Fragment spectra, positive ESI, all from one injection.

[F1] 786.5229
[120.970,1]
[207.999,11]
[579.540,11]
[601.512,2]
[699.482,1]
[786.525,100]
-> Ion C40H78NNaO10P+, likely [M+Na]+ of C40H78NO10P; structure open. Likely class: Glycerophospholipids. RT = 6.4 min.
Annotated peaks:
m/z 786.525 C40H78NNaO10P+ precursor
m/z 207.999 C3H8NNaO6P+
m/z 120.970 C2H2O4P+

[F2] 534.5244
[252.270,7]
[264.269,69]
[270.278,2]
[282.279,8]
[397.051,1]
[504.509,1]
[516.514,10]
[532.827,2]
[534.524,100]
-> Composition C35H68NO2+; not identified further. Likely class: Sphingolipids. RT = 7.2 min.
Annotated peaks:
m/z 534.524 C35H68NO2+ precursor
m/z 516.514 C35H66NO+ loss of H2O
m/z 282.279 C18H36NO+
m/z 264.269 C18H34N+
m/z 252.270 C17H34N+

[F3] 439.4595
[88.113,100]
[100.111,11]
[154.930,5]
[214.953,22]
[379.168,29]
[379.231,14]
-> Composition C28H59N2O+; not identified further. RT = 5.3 min.
Annotated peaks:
m/z 88.113 C5H14N+

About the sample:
Source: Rattus norvegicus
Run type: standard
Material: lipid standards
Method: positive mode
Project: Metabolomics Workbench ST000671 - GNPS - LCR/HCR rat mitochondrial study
